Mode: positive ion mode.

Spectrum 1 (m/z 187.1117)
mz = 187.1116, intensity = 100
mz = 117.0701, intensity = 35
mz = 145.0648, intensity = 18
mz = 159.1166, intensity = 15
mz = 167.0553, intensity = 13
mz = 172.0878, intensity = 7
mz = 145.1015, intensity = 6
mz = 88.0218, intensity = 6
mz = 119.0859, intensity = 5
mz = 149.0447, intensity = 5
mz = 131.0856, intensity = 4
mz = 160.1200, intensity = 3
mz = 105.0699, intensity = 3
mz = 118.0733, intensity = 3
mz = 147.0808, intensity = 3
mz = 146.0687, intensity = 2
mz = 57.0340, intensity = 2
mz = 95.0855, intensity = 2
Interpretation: Ion formula C13H15O+; adduct and structure open. Possibly formed in the source. (p = 0.98). Elutes at 528 s.
Fragment ions: 57.0340: C3H5O+ (C10H10 lost); 95.0855: C7H11+ (C6H4O lost); 105.0699: C8H9+ (C5H6O lost); 117.0701: C9H9+ (C4H6O lost); 119.0859: C9H11+ (C4H4O lost); 131.0856: C10H11+ (C3H4O lost); 145.0648: C10H9O+ (C3H6 lost); 145.1015: C11H13+ (C2H2O lost); 147.0808: C10H11O+ (C3H4 lost); 159.1166: C12H15+ (CO lost); 172.0878: C12H12O+•; 187.1116: C13H15O+ (precursor)

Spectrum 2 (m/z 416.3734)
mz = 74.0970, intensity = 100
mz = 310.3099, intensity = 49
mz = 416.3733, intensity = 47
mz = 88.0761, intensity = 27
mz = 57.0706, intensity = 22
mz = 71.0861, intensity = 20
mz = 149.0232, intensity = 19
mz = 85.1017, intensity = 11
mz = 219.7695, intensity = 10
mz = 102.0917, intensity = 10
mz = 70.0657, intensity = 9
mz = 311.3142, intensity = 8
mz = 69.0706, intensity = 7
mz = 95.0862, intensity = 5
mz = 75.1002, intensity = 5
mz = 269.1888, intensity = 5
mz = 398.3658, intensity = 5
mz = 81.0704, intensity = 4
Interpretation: Ion formula C24H50NO4+; adduct and structure open. (p = 0.93). Elutes at 514 s.
Fragment ions: 57.0706: C4H9+; 69.0706: C5H9+; 70.0657: C4H8N+; 71.0861: C5H11+; 74.0970: C4H12N+; 81.0704: C6H9+; 85.1017: C6H13+; 88.0761: C4H10NO+; 95.0862: C7H11+; 102.0917: C5H12NO+; 310.3099: C20H40NO+ (C4H10O3 lost); 416.3733: C24H50NO4+ (precursor)

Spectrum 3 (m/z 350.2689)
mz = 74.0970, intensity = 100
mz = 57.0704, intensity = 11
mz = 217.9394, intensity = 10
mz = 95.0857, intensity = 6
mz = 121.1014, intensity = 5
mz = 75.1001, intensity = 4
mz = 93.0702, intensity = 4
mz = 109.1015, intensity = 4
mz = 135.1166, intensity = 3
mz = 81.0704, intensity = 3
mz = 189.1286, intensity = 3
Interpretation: Ion formula C21H36NO3+; adduct and structure open. (p = 1.00). Elutes at 528 s.
Fragment ions: 57.0704: C4H9+; 95.0857: C7H11+

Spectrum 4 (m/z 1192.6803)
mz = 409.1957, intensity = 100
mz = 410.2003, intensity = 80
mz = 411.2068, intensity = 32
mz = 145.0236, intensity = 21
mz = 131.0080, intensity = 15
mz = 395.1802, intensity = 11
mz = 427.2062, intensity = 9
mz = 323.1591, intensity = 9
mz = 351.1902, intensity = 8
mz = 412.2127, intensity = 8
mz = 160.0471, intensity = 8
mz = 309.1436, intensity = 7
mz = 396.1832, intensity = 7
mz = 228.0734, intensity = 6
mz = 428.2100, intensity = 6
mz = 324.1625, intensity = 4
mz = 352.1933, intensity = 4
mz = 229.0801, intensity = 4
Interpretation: No annotation. Elutes at 518 s.

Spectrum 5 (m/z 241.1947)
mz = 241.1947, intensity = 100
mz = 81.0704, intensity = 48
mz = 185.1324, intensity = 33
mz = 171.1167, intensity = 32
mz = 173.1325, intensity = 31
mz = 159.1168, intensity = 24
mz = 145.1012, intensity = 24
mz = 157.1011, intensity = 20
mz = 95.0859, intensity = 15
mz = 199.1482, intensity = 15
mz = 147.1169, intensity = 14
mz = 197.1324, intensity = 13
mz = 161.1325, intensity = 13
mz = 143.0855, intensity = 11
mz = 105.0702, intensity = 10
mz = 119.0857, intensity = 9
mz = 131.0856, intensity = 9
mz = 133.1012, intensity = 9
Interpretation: Ion formula C18H25+; adduct and structure open. (p = 1.00). Elutes at 516 s.
Fragment ions: 81.0704: C6H9+ (C12H16 lost); 95.0859: C7H11+ (C11H14 lost); 105.0702: C8H9+ (C10H16 lost); 119.0857: C9H11+ (C9H14 lost); 131.0856: C10H11+ (C8H14 lost); 143.0855: C11H11+ (C7H14 lost); 145.1012: C11H13+ (C7H12 lost); 147.1169: C11H15+ (C7H10 lost); 157.1011: C12H13+ (C6H12 lost); 159.1168: C12H15+ (C6H10 lost); 161.1325: C12H17+ (C6H8 lost); 171.1167: C13H15+ (C5H10 lost); 173.1325: C13H17+ (C5H8 lost); 185.1324: C14H17+ (C4H8 lost); 197.1324: C15H17+ (C3H8 lost); 199.1482: C15H19+ (C3H6 lost); 241.1947: C18H25+ (precursor)

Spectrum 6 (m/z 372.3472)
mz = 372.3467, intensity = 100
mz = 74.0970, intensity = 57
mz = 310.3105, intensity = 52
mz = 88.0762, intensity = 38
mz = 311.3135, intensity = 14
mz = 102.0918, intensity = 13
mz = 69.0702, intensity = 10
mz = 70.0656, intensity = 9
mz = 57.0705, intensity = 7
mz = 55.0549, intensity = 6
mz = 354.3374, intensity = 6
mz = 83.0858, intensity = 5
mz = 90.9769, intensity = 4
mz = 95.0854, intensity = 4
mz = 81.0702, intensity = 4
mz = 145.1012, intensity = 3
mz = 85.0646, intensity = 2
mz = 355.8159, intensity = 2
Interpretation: C22H46NO3+; most likely C22H45NO3 as [M+H]+. No structure assigned. (p = 0.80). Elutes at 514 s.
Candidates for C22H45NO3 [M+H]+, with the chance of each: CCCCCCC=CCCCCCCCCN(CCO)CCOCCO (in silico) (0.13); none of these (0.87)
Fragment ions: 55.0549: C4H7+; 57.0705: C4H9+; 69.0702: C5H9+; 70.0656: C4H8N+; 74.0970: C4H12N+; 81.0702: C6H9+; 83.0858: C6H11+; 85.0646: C5H9O+; 88.0762: C4H10NO+; 95.0854: C7H11+; 102.0918: C5H12NO+; 145.1012: C11H13+; 310.3105: C20H40NO+ (C2H6O2 lost); 354.3374: C22H44NO2+ (H2O lost); 372.3467: C22H46NO3+ (precursor)

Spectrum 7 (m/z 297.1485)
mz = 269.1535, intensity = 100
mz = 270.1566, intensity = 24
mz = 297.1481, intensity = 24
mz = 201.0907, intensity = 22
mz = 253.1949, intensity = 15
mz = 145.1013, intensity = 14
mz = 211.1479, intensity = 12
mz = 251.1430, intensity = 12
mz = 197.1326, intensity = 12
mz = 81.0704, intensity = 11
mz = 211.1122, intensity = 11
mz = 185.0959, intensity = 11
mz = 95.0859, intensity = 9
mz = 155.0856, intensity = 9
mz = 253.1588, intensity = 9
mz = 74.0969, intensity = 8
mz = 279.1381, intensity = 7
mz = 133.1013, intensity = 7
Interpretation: Ion formula C19H21O3+; adduct and structure open. (p = 0.98). Elutes at 523 s.
Fragment ions: 81.0704: C6H9+; 95.0859: C7H11+; 145.1013: C11H13+ (C8H8O3 lost); 155.0856: C12H11+ (C7H10O3 lost); 185.0959: C13H13O+ (C6H8O2 lost); 197.1326: C15H17+ (C4H4O3 lost); 201.0907: C13H13O2+ (C6H8O lost); 211.1122: C15H15O+ (C4H6O2 lost); 211.1479: C16H19+ (C3H2O3 lost); 251.1430: C18H19O+ (CH2O2 lost); 253.1588: C18H21O+ (CO2 lost); 269.1535: C18H21O2+ (CO lost); 279.1381: C19H19O2+ (H2O lost); 297.1481: C19H21O3+ (precursor)

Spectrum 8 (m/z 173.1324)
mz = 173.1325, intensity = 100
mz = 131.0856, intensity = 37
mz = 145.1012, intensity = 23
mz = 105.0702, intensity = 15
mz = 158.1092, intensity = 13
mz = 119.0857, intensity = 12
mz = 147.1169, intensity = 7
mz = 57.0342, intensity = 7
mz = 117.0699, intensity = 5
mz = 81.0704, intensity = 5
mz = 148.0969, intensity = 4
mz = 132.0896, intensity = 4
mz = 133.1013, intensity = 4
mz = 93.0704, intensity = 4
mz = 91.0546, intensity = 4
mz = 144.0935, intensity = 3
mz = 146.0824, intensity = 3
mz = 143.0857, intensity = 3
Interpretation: Ion formula C13H17+; adduct and structure open. (p = 1.00). Elutes at 517 s.
Candidates, with the chance of each: 1,1,6-Trimethyl-1,2-dihydronaphthalene, Cc1ccc2c(c1)C=CCC2(C)C as [M+H]+ (0.19); 4,6,7-trimethyl-1,2,3,4-tetrahydronaphthalen-1-ol, Cc1cc2c(cc1C)C(O)CCC2C as [M+H-H2O]+ (0.09); 2,2,4,7-tetramethyl-1,3-dihydroinden-1-ol, Cc1ccc(C)c2c1CC(C)(C)C2O as [M+H-H2O]+ (0.05); none of these (0.67)
Fragment ions: 81.0704: C6H9+ (C7H8 lost); 91.0546: C7H7+ (C6H10 lost); 93.0704: C7H9+ (C6H8 lost); 105.0702: C8H9+ (C5H8 lost); 117.0699: C9H9+ (C4H8 lost); 119.0857: C9H11+ (C4H6 lost); 131.0856: C10H11+ (C3H6 lost); 143.0857: C11H11+ (C2H6 lost); 145.1012: C11H13+ (C2H4 lost); 147.1169: C11H15+ (C2H2 lost); 158.1092: C12H14+•; 173.1325: C13H17+ (precursor)

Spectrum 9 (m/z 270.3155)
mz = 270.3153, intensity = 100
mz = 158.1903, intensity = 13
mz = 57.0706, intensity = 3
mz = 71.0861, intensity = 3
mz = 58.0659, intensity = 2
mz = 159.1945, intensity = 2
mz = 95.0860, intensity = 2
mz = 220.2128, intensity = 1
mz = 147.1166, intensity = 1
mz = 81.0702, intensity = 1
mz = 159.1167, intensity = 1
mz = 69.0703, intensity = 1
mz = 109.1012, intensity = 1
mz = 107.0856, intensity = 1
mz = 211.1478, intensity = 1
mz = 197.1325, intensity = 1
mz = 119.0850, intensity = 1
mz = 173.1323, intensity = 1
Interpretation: Ion formula C18H40N+; adduct and structure open. Likely class: Organonitrogen compounds. (p = 0.97). Elutes at 523 s.
Fragment ions: 57.0706: C4H9+; 58.0659: C3H8N+; 69.0703: C5H9+; 71.0861: C5H11+ (C13H29N lost); 158.1903: C10H24N+ (C8H16 lost); 270.3153: C18H40N+ (precursor)

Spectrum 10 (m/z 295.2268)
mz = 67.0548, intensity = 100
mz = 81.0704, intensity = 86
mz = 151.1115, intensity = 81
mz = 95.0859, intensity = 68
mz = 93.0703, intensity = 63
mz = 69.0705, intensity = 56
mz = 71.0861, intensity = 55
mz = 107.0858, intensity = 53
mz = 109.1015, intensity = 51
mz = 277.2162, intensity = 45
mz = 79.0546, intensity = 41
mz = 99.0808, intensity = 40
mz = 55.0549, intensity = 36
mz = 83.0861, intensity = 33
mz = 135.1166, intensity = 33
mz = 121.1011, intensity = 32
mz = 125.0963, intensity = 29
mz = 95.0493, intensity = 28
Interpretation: Ion formula C18H31O3+; adduct and structure open. (p = 1.00). Elutes at 507 s.
Fragment ions: 55.0549: C4H7+; 67.0548: C5H7+; 69.0705: C5H9+; 71.0861: C5H11+; 79.0546: C6H7+; 81.0704: C6H9+; 83.0861: C6H11+; 93.0703: C7H9+; 95.0493: C6H7O+; 95.0859: C7H11+; 99.0808: C6H11O+ (C12H20O2 lost); 107.0858: C8H11+ (C10H20O3 lost); 109.1015: C8H13+ (C10H18O3 lost); 125.0963: C8H13O+ (C10H18O2 lost); 135.1166: C10H15+ (C8H16O3 lost); 151.1115: C10H15O+ (C8H16O2 lost); 277.2162: C18H29O2+ (H2O lost)

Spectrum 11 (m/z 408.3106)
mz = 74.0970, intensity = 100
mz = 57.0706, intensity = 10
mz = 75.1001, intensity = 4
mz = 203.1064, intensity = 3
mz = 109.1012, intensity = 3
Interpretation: Ion formula C24H42NO4+; adduct and structure open. (p = 0.95). Elutes at 521 s.
Fragment ions: 57.0706: C4H9+; 74.0970: C4H12N+

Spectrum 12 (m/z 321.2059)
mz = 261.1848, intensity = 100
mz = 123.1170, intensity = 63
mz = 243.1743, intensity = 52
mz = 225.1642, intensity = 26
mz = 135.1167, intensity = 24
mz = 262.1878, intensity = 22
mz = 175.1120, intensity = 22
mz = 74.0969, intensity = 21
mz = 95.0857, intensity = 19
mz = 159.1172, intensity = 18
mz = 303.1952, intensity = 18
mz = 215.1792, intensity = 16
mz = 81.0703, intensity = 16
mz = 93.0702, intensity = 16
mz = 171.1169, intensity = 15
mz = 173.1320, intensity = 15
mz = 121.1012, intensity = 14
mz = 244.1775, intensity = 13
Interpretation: C19H29O4+; most likely C19H28O4 as [M+H]+. No structure assigned. (p = 0.94). Elutes at 511 s.
Fragment ions: 81.0703: C6H9+; 93.0702: C7H9+; 95.0857: C7H11+; 123.1170: C9H15+ (C10H14O4 lost); 135.1167: C10H15+ (C9H14O4 lost); 159.1172: C12H15+ (C7H14O4 lost); 171.1169: C13H15+ (C6H14O4 lost); 173.1320: C13H17+ (C6H12O4 lost); 175.1120: C12H15O+ (C7H14O3 lost); 215.1792: C16H23+ (C3H6O4 lost); 225.1642: C17H21+ (C2H8O4 lost); 243.1743: C17H23O+ (C2H6O3 lost); 261.1848: C17H25O2+ (C2H4O2 lost); 303.1952: C19H27O3+ (H2O lost)

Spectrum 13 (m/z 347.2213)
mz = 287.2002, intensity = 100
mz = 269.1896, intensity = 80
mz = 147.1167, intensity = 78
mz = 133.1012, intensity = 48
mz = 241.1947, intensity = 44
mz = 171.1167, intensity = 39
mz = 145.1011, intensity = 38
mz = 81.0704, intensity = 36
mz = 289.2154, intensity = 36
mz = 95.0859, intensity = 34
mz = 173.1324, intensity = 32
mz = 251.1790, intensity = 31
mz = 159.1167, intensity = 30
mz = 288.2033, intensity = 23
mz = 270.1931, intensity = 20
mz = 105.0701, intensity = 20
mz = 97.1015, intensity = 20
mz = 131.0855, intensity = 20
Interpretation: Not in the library, but it fragments like 1-Naphthalenepentanoic acid, decahydro-5-(methoxycarbonyl)-beta,5,8a-trimethyl-2-methylene- (C=C1CCC2C(C)(C(=O)OC)CCCC2(C)C1CCC(C)CC(=O)O) offset by -4.0313 = -H4. Likely C21H30O4, observed as [M+H]+. The formula is firmer than the structure. Elutes at 518 s.
Fragment ions: 81.0704: C6H9+; 95.0859: C7H11+; 97.1015: C7H13+; 105.0701: C8H9+; 131.0855: C10H11+; 145.1011: C11H13+; 147.1167: C11H15+; 159.1167: C12H15+ (C9H16O4 lost); 171.1167: C13H15+ (C8H16O4 lost); 173.1324: C13H17+ (C8H14O4 lost); 241.1947: C18H25+ (C3H6O4 lost); 251.1790: C19H23+ (C2H8O4 lost); 269.1896: C19H25O+ (C2H6O3 lost); 287.2002: C19H27O2+ (C2H4O2 lost)

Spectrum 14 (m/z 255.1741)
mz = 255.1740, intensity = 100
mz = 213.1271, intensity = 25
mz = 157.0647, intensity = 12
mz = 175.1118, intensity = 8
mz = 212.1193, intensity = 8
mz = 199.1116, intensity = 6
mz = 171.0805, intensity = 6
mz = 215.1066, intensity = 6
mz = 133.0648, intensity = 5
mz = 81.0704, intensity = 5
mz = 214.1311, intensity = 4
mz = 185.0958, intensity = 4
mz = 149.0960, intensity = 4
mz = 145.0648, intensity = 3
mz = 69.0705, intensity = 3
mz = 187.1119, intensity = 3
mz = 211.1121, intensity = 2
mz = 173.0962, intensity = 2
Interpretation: Ion formula C18H23O+; adduct and structure open. (p = 0.99). Elutes at 520 s.
Fragment ions: 69.0705: C5H9+ (C13H14O lost); 81.0704: C6H9+ (C12H14O lost); 133.0648: C9H9O+ (C9H14 lost); 145.0648: C10H9O+ (C8H14 lost); 149.0960: C10H13O+ (C8H10 lost); 157.0647: C11H9O+ (C7H14 lost); 171.0805: C12H11O+ (C6H12 lost); 173.0962: C12H13O+ (C6H10 lost); 175.1118: C12H15O+ (C6H8 lost); 185.0958: C13H13O+ (C5H10 lost); 187.1119: C13H15O+ (C5H8 lost); 199.1116: C14H15O+ (C4H8 lost); 211.1121: C15H15O+ (C3H8 lost); 212.1193: C15H16O+•; 213.1271: C15H17O+ (C3H6 lost); 255.1740: C18H23O+ (precursor)

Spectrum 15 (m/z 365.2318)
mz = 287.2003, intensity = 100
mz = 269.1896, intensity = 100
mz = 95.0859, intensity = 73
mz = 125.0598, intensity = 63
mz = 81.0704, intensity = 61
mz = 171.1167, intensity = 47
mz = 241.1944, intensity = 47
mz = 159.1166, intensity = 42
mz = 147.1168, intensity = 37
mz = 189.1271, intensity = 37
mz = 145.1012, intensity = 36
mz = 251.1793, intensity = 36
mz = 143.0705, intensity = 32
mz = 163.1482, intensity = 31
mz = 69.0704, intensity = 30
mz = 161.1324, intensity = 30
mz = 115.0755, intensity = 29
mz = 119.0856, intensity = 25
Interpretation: Ion formula C21H33O5+; adduct and structure open. (p = 1.00). Elutes at 518 s.
Fragment ions: 69.0704: C5H9+; 81.0704: C6H9+; 95.0859: C7H11+; 115.0755: C6H11O2+; 119.0856: C9H11+; 125.0598: C7H9O2+; 143.0705: C7H11O3+; 145.1012: C11H13+; 147.1168: C11H15+; 159.1166: C12H15+; 161.1324: C12H17+; 163.1482: C12H19+; 171.1167: C13H15+ (C8H18O5 lost); 189.1271: C13H17O+ (C8H16O4 lost); 241.1944: C18H25+ (C3H8O5 lost); 251.1793: C19H23+ (C2H10O5 lost); 269.1896: C19H25O+ (C2H8O4 lost); 287.2003: C19H27O2+ (C2H6O3 lost)

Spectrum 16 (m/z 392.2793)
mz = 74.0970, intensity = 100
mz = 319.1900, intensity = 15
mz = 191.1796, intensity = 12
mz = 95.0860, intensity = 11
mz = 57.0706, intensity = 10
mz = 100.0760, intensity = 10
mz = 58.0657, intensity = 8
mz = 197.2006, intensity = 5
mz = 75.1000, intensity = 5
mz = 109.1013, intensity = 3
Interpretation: Ion formula C23H38NO4+; adduct and structure open. (p = 0.97). Elutes at 508 s.
Fragment ions: 57.0706: C4H9+; 58.0657: C3H8N+; 74.0970: C4H12N+; 95.0860: C7H11+; 100.0760: C5H10NO+; 191.1796: C14H23+; 319.1900: C19H27O4+ (C4H11N lost)

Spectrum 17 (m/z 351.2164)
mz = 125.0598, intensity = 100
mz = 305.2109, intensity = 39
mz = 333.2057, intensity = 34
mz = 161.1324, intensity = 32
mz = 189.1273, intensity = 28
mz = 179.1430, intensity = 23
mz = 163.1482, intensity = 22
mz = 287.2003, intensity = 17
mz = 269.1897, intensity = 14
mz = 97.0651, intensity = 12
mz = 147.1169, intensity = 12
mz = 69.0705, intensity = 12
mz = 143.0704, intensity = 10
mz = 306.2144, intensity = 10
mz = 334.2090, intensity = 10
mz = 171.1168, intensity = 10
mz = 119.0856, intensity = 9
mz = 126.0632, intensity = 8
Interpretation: Ion formula C20H31O5+; adduct and structure open. (p = 1.00). Elutes at 516 s.
Fragment ions: 69.0705: C5H9+; 97.0651: C6H9O+; 119.0856: C9H11+; 125.0598: C7H9O2+; 143.0704: C7H11O3+; 147.1169: C11H15+; 161.1324: C12H17+ (C8H14O5 lost); 163.1482: C12H19+ (C8H12O5 lost); 171.1168: C13H15+ (C7H16O5 lost); 179.1430: C12H19O+ (C8H12O4 lost); 189.1273: C13H17O+ (C7H14O4 lost); 269.1897: C19H25O+ (CH6O4 lost); 287.2003: C19H27O2+ (CH2O2 + H2O lost); 305.2109: C19H29O3+ (CH2O2 lost); 333.2057: C20H29O4+ (H2O lost)

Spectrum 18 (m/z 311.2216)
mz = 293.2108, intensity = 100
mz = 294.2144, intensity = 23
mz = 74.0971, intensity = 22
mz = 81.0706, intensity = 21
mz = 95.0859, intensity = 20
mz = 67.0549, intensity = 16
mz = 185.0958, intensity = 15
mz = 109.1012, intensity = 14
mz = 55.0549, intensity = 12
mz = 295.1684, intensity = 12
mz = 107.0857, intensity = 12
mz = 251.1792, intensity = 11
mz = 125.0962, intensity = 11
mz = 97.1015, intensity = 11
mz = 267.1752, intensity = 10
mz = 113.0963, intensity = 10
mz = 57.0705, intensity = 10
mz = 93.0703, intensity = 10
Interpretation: Ion formula C18H31O4+; adduct and structure open. (p = 0.99). Elutes at 523 s.
Fragment ions: 55.0549: C4H7+; 57.0705: C4H9+; 67.0549: C5H7+; 81.0706: C6H9+; 93.0703: C7H9+; 95.0859: C7H11+; 97.1015: C7H13+; 107.0857: C8H11+; 109.1012: C8H13+; 113.0963: C7H13O+ (C11H18O3 lost); 125.0962: C8H13O+ (C10H18O3 lost); 293.2108: C18H29O3+ (H2O lost)

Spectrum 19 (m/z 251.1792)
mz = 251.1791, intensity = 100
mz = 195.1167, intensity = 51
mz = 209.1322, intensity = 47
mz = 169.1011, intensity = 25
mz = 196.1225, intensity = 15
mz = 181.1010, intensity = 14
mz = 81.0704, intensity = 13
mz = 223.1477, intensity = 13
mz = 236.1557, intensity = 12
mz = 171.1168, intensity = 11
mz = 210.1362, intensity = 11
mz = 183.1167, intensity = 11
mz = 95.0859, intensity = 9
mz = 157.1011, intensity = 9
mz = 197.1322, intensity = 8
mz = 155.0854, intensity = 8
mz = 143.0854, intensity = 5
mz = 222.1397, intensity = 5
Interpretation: Ion formula C19H23+; adduct and structure open. (p = 0.94). Elutes at 517 s.
Fragment ions: 81.0704: C6H9+ (C13H14 lost); 95.0859: C7H11+ (C12H12 lost); 143.0854: C11H11+ (C8H12 lost); 155.0854: C12H11+ (C7H12 lost); 157.1011: C12H13+ (C7H10 lost); 169.1011: C13H13+ (C6H10 lost); 171.1168: C13H15+ (C6H8 lost); 181.1010: C14H13+ (C5H10 lost); 183.1167: C14H15+ (C5H8 lost); 195.1167: C15H15+ (C4H8 lost); 197.1322: C15H17+ (C4H6 lost); 209.1322: C16H17+ (C3H6 lost); 223.1477: C17H19+ (C2H4 lost); 236.1557: C18H20+•; 251.1791: C19H23+ (precursor)

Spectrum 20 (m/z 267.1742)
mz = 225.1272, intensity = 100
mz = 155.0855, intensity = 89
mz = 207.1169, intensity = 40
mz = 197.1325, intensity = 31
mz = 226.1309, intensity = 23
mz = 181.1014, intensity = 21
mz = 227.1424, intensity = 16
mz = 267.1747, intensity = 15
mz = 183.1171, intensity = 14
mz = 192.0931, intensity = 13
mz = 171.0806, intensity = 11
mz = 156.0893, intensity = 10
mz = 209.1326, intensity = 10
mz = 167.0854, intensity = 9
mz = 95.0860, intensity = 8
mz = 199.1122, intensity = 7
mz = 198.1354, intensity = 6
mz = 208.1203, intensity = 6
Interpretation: Ion formula C19H23O+; adduct and structure open. (p = 1.00). Elutes at 513 s.
Fragment ions: 95.0860: C7H11+ (C12H12O lost); 155.0855: C12H11+ (C7H12O lost); 167.0854: C13H11+ (C6H12O lost); 171.0806: C12H11O+ (C7H12 lost); 181.1014: C14H13+ (C5H10O lost); 183.1171: C14H15+ (C5H8O lost); 192.0931: C15H12+•; 197.1325: C15H17+ (C4H6O lost); 199.1122: C14H15O+ (C5H8 lost); 207.1169: C16H15+ (C3H8O lost); 209.1326: C16H17+ (C3H6O lost); 225.1272: C16H17O+ (C3H6 lost); 227.1424: C16H19O+ (C3H4 lost); 267.1747: C19H23O+ (precursor)

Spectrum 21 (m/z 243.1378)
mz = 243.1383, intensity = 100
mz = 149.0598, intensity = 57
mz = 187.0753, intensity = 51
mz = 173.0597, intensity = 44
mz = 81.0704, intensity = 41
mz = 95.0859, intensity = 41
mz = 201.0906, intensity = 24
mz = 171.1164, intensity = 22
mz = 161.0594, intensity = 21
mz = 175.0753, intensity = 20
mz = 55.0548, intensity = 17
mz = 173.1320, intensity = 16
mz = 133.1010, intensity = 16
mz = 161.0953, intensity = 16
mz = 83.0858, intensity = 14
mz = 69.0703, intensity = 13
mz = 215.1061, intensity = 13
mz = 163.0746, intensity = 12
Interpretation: Ion formula C16H19O2+; adduct and structure open. (p = 0.97). Elutes at 521 s.
Fragment ions: 55.0548: C4H7+ (C12H12O2 lost); 69.0703: C5H9+ (C11H10O2 lost); 81.0704: C6H9+ (C10H10O2 lost); 83.0858: C6H11+ (C10H8O2 lost); 95.0859: C7H11+ (C9H8O2 lost); 149.0598: C9H9O2+ (C7H10 lost); 161.0594: C10H9O2+ (C6H10 lost); 161.0953: C11H13O+ (C5H6O lost); 163.0746: C10H11O2+ (C6H8 lost); 171.1164: C13H15+ (C3H4O2 lost); 173.0597: C11H9O2+ (C5H10 lost); 173.1320: C13H17+ (C3H2O2 lost); 175.0753: C11H11O2+ (C5H8 lost); 187.0753: C12H11O2+ (C4H8 lost); 201.0906: C13H13O2+ (C3H6 lost); 215.1061: C14H15O2+ (C2H4 lost); 243.1383: C16H19O2+ (precursor)

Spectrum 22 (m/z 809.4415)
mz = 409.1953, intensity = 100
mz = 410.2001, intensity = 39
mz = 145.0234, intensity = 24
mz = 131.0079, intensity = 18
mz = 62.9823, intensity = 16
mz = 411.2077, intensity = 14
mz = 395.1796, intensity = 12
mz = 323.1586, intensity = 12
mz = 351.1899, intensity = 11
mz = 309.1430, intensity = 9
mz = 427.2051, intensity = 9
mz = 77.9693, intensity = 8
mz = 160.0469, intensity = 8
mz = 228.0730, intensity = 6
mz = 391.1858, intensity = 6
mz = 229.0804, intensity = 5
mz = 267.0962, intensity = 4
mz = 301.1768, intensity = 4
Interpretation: Unknown. Elutes at 518 s.

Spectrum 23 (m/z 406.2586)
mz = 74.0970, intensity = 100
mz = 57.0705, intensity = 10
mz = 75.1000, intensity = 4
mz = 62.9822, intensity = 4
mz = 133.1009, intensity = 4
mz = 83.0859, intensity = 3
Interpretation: Ion formula C23H36NO5+; adduct and structure open. Another ion of the same compound would help confirm this. (p = 0.97). Elutes at 531 s.
Fragment ions: 57.0705: C4H9+; 74.0970: C4H12N+

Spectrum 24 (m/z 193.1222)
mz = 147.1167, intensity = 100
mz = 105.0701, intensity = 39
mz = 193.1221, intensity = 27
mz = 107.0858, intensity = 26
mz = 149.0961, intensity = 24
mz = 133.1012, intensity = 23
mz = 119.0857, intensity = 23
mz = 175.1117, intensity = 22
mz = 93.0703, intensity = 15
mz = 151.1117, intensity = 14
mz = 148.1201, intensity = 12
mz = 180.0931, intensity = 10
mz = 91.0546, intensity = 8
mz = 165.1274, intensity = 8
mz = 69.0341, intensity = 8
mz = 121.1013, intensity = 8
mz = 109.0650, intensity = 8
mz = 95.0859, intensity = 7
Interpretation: Ion formula C12H17O2+; adduct and structure open. (p = 1.00). Elutes at 517 s.
Fragment ions: 69.0341: C4H5O+ (C8H12O lost); 91.0546: C7H7+ (C5H10O2 lost); 93.0703: C7H9+ (C5H8O2 lost); 95.0859: C7H11+ (C5H6O2 lost); 105.0701: C8H9+ (C4H8O2 lost); 107.0858: C8H11+ (C4H6O2 lost); 109.0650: C7H9O+ (C5H8O lost); 119.0857: C9H11+ (C3H6O2 lost); 147.1167: C11H15+ (CH2O2 lost); 149.0961: C10H13O+ (C2H4O lost); 151.1117: C10H15O+ (C2H2O lost); 165.1274: C11H17O+ (CO lost); 175.1117: C12H15O+ (H2O lost); 193.1221: C12H17O2+ (precursor)

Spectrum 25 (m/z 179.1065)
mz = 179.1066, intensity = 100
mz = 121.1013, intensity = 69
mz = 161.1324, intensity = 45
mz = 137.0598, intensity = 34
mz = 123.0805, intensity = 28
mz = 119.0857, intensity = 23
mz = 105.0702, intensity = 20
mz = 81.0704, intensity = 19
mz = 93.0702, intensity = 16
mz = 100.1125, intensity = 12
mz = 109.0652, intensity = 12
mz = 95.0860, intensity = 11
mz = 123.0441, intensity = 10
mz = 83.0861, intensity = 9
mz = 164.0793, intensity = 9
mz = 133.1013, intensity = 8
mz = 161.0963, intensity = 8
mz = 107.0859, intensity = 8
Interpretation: Ion formula C11H15O2+; adduct and structure open. (p = 1.00). Elutes at 520 s.
Fragment ions: 81.0704: C6H9+ (C5H6O2 lost); 83.0861: C6H11+ (C5H4O2 lost); 93.0702: C7H9+ (C4H6O2 lost); 95.0860: C7H11+ (C4H4O2 lost); 105.0702: C8H9+ (C3H6O2 lost); 107.0859: C8H11+ (C3H4O2 lost); 109.0652: C7H9O+ (C4H6O lost); 119.0857: C9H11+ (C2H4O2 lost); 123.0441: C7H7O2+ (C4H8 lost); 123.0805: C8H11O+ (C3H4O lost); 137.0598: C8H9O2+ (C3H6 lost); 161.0963: C11H13O+ (H2O lost); 179.1066: C11H15O2+ (precursor)

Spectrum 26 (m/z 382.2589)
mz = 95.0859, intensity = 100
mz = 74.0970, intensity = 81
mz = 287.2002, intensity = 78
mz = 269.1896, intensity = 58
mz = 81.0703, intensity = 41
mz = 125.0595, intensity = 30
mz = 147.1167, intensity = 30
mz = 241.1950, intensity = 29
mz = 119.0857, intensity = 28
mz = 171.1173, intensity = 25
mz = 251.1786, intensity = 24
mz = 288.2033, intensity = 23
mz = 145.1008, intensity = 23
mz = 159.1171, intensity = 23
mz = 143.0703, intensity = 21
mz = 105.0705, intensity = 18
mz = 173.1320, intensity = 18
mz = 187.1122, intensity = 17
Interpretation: Ion formula C21H36NO5+; adduct and structure open. (p = 1.00). Elutes at 526 s.
Fragment ions: 81.0703: C6H9+; 95.0859: C7H11+; 105.0705: C8H9+; 119.0857: C9H11+; 125.0595: C7H9O2+; 143.0703: C7H11O3+; 145.1008: C11H13+; 147.1167: C11H15+; 159.1171: C12H15+; 171.1173: C13H15+; 173.1320: C13H17+; 187.1122: C13H15O+ (C8H21NO4 lost); 241.1950: C18H25+ (C3H11NO5 lost); 269.1896: C19H25O+ (C2H11NO4 lost); 287.2002: C19H27O2+ (C2H9NO3 lost)

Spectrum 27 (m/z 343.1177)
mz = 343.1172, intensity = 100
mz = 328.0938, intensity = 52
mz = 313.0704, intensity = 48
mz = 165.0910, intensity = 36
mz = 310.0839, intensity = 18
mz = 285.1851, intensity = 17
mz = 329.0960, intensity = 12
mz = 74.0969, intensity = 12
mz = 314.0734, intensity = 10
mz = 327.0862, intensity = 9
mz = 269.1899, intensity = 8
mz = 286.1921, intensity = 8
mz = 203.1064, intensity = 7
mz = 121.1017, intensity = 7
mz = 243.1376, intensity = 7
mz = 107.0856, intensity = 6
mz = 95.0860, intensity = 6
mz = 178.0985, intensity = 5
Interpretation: C19H19O6+; most likely C19H18O6 as [M+H]+. No structure assigned. (p = 0.95). Elutes at 524 s.
Fragment ions: 95.0860: C7H11+; 107.0856: C8H11+; 165.0910: C10H13O2+ (C9H6O4 lost); 178.0985: C11H14O2+•; 203.1064: C13H15O2+ (C6H4O4 lost); 243.1376: C16H19O2+ (C3O4 lost); 310.0839: C18H14O5+•; 313.0704: C17H13O6+ (C2H6 lost); 327.0862: C18H15O6+ (CH4 lost); 328.0938: C18H16O6+•; 343.1172: C19H19O6+ (precursor)

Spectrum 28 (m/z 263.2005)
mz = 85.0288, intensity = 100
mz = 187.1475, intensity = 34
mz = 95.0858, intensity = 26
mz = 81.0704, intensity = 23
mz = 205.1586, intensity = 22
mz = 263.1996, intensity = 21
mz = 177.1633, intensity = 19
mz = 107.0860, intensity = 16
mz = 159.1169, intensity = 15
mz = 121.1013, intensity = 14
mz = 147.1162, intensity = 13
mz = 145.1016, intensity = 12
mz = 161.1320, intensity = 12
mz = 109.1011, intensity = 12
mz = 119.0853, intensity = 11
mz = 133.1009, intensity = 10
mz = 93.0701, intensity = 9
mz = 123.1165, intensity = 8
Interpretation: Ion formula C17H27O2+; adduct and structure open. (p = 0.99). Elutes at 515 s.
Fragment ions: 81.0704: C6H9+ (C11H18O2 lost); 85.0288: C4H5O2+ (C13H22 lost); 93.0701: C7H9+ (C10H18O2 lost); 95.0858: C7H11+ (C10H16O2 lost); 107.0860: C8H11+ (C9H16O2 lost); 109.1011: C8H13+ (C9H14O2 lost); 119.0853: C9H11+ (C8H16O2 lost); 123.1165: C9H15+ (C8H12O2 lost); 145.1016: C11H13+ (C6H14O2 lost); 147.1162: C11H15+ (C6H12O2 lost); 159.1169: C12H15+ (C5H12O2 lost); 161.1320: C12H17+ (C5H10O2 lost); 177.1633: C13H21+ (C4H6O2 lost); 187.1475: C14H19+ (C3H8O2 lost); 205.1586: C14H21O+ (C3H6O lost); 263.1996: C17H27O2+ (precursor)

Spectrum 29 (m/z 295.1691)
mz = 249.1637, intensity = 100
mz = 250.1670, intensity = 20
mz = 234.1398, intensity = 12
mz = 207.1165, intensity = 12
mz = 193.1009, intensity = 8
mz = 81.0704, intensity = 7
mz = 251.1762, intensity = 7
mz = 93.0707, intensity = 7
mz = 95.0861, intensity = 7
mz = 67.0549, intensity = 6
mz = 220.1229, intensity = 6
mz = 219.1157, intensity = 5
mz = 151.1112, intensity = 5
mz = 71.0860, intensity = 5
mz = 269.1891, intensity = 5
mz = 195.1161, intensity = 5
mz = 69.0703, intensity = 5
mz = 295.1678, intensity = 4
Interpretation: Ion formula C20H23O2+; adduct and structure open. (p = 0.99). Elutes at 510 s.
Fragment ions: 67.0549: C5H7+; 69.0703: C5H9+; 71.0860: C5H11+; 81.0704: C6H9+; 93.0707: C7H9+; 95.0861: C7H11+; 151.1112: C10H15O+ (C10H8O lost); 193.1009: C15H13+ (C5H10O2 lost); 195.1161: C15H15+ (C5H8O2 lost); 207.1165: C16H15+ (C4H8O2 lost); 234.1398: C18H18+•; 249.1637: C19H21+ (CH2O2 lost); 295.1678: C20H23O2+ (precursor)

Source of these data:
Source given for the study: environmental samples
Acquired on: Q Exactive HF
Preparation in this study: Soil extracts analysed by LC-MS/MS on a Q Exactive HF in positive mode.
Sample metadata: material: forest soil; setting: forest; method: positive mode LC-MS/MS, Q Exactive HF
Data set: Tuebingen Forest Soil Meta-Metabolome
Keywords: Soil, Meta-Metabolome
MassIVE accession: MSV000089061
